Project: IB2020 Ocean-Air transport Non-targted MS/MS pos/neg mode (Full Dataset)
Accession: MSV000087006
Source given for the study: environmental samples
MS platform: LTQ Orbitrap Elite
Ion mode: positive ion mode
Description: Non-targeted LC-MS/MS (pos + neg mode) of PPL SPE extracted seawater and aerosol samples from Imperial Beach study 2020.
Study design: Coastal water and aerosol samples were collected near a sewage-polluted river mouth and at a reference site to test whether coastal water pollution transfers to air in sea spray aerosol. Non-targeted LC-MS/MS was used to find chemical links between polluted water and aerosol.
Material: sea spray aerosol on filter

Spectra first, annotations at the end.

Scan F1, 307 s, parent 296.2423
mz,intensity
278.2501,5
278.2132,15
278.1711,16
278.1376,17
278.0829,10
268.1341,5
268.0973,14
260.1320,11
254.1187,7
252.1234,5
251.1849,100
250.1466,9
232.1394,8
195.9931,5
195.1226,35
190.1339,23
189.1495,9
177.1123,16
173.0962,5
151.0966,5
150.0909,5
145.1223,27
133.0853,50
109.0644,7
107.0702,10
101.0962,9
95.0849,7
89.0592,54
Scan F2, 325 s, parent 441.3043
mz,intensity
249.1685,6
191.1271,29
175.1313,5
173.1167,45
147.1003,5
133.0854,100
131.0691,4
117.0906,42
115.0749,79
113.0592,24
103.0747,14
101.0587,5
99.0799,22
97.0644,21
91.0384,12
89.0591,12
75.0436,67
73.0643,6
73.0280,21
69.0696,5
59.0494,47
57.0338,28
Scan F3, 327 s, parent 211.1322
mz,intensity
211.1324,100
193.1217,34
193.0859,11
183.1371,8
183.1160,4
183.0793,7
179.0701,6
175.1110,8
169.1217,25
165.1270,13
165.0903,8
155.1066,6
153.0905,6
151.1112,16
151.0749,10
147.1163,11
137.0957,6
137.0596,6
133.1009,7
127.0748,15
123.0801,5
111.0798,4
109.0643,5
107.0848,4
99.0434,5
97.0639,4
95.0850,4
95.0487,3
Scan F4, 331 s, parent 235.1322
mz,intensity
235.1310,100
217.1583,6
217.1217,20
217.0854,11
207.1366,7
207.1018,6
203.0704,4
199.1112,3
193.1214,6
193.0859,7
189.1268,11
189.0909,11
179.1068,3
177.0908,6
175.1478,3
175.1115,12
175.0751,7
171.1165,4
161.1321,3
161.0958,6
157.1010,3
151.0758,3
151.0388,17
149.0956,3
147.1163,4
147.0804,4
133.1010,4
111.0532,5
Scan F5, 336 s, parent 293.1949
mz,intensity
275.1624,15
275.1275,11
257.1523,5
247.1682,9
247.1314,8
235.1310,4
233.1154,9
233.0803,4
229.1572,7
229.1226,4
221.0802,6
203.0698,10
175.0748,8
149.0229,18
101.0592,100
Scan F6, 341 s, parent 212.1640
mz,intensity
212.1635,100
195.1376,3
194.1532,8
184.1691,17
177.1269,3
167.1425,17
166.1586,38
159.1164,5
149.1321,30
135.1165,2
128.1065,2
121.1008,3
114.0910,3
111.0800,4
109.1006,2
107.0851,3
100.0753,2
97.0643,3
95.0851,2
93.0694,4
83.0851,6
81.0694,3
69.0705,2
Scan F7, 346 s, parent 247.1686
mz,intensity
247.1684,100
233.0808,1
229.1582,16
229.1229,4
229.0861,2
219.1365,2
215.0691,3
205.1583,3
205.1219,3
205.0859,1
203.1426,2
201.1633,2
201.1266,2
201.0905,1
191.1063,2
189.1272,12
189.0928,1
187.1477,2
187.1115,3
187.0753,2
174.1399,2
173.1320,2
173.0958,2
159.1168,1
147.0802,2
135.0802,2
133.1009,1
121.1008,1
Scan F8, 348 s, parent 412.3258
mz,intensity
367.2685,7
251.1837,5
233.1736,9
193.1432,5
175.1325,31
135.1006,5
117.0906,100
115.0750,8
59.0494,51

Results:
F1 (296.2423): Likely formula C14H30O5 ([M+NH4]+, ion C14H34NO5+). (p = 0.94).
Fragment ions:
- 89.0592 = C4H9O2+
- 95.0849 = C7H11+
- 101.0962 = C6H13O+ loss of C8H21NO4
- 107.0702 = C4H11O3+ loss of C10H23NO2
- 109.0644 = C7H9O+ loss of C7H25NO4
- 133.0853 = C6H13O3+ loss of C8H21NO2
- 145.1223 = C8H17O2+ loss of C6H17NO3
- 151.0966 = C6H15O4+ loss of C8H19NO
- 195.1226 = C8H19O5+ loss of C6H15N
- 251.1849 = C12H27O5+ loss of C2H7N
Ranked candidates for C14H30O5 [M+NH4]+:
- 1-[2-[2-[2-(2-ethoxyethoxy)ethoxy]ethoxy]ethoxy]butane, CCCCOCCOCCOCCOCCOCC (0.36)
- other (0.64)
F2 (441.3043): Likely formula C21H44O9 ([M+H]+, ion C21H45O9+).
Fragment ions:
- 57.0338 = C3H5O+
- 59.0494 = C3H7O+
- 69.0696 = C5H9+
- 73.0280 = C3H5O2+
- 73.0643 = C4H9O+
- 75.0436 = C3H7O2+
- 89.0591 = C4H9O2+
- 91.0384 = C3H7O3+
- 97.0644 = C6H9O+
- 99.0799 = C6H11O+
- 101.0587 = C5H9O2+
- 103.0747 = C5H11O2+
- 113.0592 = C6H9O2+
- 115.0749 = C6H11O2+
- 117.0906 = C6H13O2+
- 131.0691 = C6H11O3+
- 133.0854 = C6H13O3+
- 147.1003 = C7H15O3+
- 173.1167 = C9H17O3+
- 175.1313 = C9H19O3+
- 191.1271 = C9H19O4+
- 249.1685 = C12H25O5+ loss of C9H20O4
Ranked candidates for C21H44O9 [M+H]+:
- CC(O)COC(C)COCC(COCC(C)OCC(C)O)OCC(C)OCC(C)O (0.11)
- CC(CO)OCC(C)OCC(C)OCC(C)OCC(C)OCC(C)OCC(O)CO (0.04)
- other (0.85)
F3 (211.1322): Composition C12H19O3+; not identified further.
Fragment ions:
- 95.0487 = C6H7O+ loss of C6H12O2
- 95.0850 = C7H11+ loss of C5H8O3
- 97.0639 = C6H9O+ loss of C6H10O2
- 99.0434 = C5H7O2+ loss of C7H12O
- 107.0848 = C8H11+ loss of C4H8O3
- 109.0643 = C7H9O+ loss of C5H10O2
- 111.0798 = C7H11O+ loss of C5H8O2
- 123.0801 = C8H11O+ loss of C4H8O2
- 127.0748 = C7H11O2+ loss of C5H8O
- 133.1009 = C10H13+ loss of C2H6O3
- 137.0596 = C8H9O2+ loss of C4H10O
- 137.0957 = C9H13O+ loss of C3H6O2
- 147.1163 = C11H15+ loss of CH2O2 + H2O
- 151.0749 = C9H11O2+ loss of C3H8O
- 151.1112 = C10H15O+ loss of C2H4O2
- 153.0905 = C9H13O2+ loss of C3H6O
- 155.1066 = C9H15O2+ loss of C3H4O
- 165.0903 = C10H13O2+ loss of C2H6O
- 165.1270 = C11H17O+ loss of CH2O2
- 169.1217 = C10H17O2+ loss of C2H2O
- 175.1110 = C12H15O+ loss of 2 H2O
- 183.1371 = C11H19O2+ loss of CO
- 193.1217 = C12H17O2+ loss of H2O
- 211.1324 = C12H19O3+ precursor
F4 (235.1322): Composition C14H19O3+; not identified further.
Fragment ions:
- 133.1010 = C10H13+ loss of C4H6O3
- 147.0804 = C10H11O+ loss of C4H8O2
- 147.1163 = C11H15+ loss of C3H4O3
- 149.0956 = C10H13O+ loss of C4H6O2
- 151.0388 = C8H7O3+ loss of C6H12
- 151.0758 = C9H11O2+ loss of C5H8O
- 157.1010 = C12H13+ loss of C2H6O3
- 161.0958 = C11H13O+ loss of C3H6O2
- 161.1321 = C12H17+ loss of C2H2O3
- 171.1165 = C13H15+ loss of CH2O2 + H2O
- 175.0751 = C11H11O2+ loss of C3H8O
- 175.1115 = C12H15O+ loss of C2H4O2
- 177.0908 = C11H13O2+ loss of C3H6O
- 179.1068 = C11H15O2+ loss of C3H4O
- 189.0909 = C12H13O2+ loss of C2H6O
- 189.1268 = C13H17O+ loss of CH2O2
- 193.0859 = C11H13O3+ loss of C3H6
- 193.1214 = C12H17O2+ loss of C2H2O
- 199.1112 = C14H15O+ loss of 2 H2O
- 207.1018 = C12H15O3+ loss of C2H4
- 207.1366 = C13H19O2+ loss of CO
- 217.1217 = C14H17O2+ loss of H2O
- 235.1310 = C14H19O3+ precursor
F5 (293.1949): Composition C14H29O6+; not identified further.
Fragment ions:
- 101.0592 = C5H9O2+ loss of C9H20O4
F6 (212.1640): Composition C12H22NO2+; not identified further.
Fragment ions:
- 69.0705 = C5H9+ loss of C7H13NO2
- 81.0694 = C6H9+ loss of C6H13NO2
- 83.0851 = C6H11+ loss of C6H11NO2
- 93.0694 = C7H9+ loss of C5H13NO2
- 95.0851 = C7H11+ loss of C5H11NO2
- 97.0643 = C6H9O+ loss of C6H13NO
- 100.0753 = C5H10NO+ loss of C7H12O
- 107.0851 = C8H11+ loss of C4H11NO2
- 109.1006 = C8H13+ loss of C4H9NO2
- 111.0800 = C7H11O+ loss of C5H11NO
- 114.0910 = C6H12NO+ loss of C6H10O
- 121.1008 = C9H13+ loss of C3H9NO2
- 128.1065 = C7H14NO+ loss of C5H8O
- 135.1165 = C10H15+ loss of C2H7NO2
- 149.1321 = C11H17+ loss of CH5NO2
- 159.1164 = C12H15+ loss of 2 H2O + NH3
- 166.1586 = C11H20N+ loss of CH2O2
- 167.1425 = C11H19O+ loss of CH3NO
- 177.1269 = C12H17O+ loss of H2O + NH3
- 184.1691 = C11H22NO+ loss of CO
- 194.1532 = C12H20NO+ loss of H2O
- 195.1376 = C12H19O2+ loss of NH3
- 212.1635 = C12H22NO2+ precursor
F7 (247.1686): Composition C16H23O2+; not identified further. (p = 1.00).
Fragment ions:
- 121.1008 = C9H13+ loss of C7H10O2
- 133.1009 = C10H13+ loss of C6H10O2
- 135.0802 = C9H11O+ loss of C7H12O
- 147.0802 = C10H11O+ loss of C6H12O
- 159.1168 = C12H15+ loss of C4H8O2
- 173.0958 = C12H13O+ loss of C4H10O
- 173.1320 = C13H17+ loss of C3H6O2
- 174.1399 = C13H18+•
- 187.1115 = C13H15O+ loss of C3H8O
- 187.1477 = C14H19+ loss of C2H4O2
- 189.1272 = C13H17O+ loss of C3H6O
- 191.1063 = C12H15O2+ loss of C4H8
- 201.1266 = C14H17O+ loss of C2H6O
- 201.1633 = C15H21+ loss of CH2O2
- 203.1426 = C14H19O+ loss of C2H4O
- 205.1219 = C13H17O2+ loss of C3H6
- 205.1583 = C14H21O+ loss of C2H2O
- 219.1365 = C14H19O2+ loss of C2H4
- 229.1582 = C16H21O+ loss of H2O
- 247.1684 = C16H23O2+ precursor
F8 (412.3258): Likely formula C20H42O7 ([M+NH4]+, ion C20H46NO7+). Likely class: Organooxygen compounds. (p = 0.97).
Fragment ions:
- 59.0494 = C3H7O+
- 115.0750 = C6H11O2+
- 117.0906 = C6H13O2+
- 135.1006 = C6H15O3+
- 175.1325 = C9H19O3+
- 193.1432 = C9H21O4+
- 251.1837 = C12H27O5+ loss of C8H19NO2
- 367.2685 = C18H39O7+ loss of C2H7N
Ranked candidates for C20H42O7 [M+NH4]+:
- CCOC(C)COC(C)COC(C)COC(C)COC(C)COC(C)CO (0.24)
- CCOCC(C)OCC(C)OCC(C)OCC(C)OCC(C)OCC(C)O (0.20)
- other (0.56)
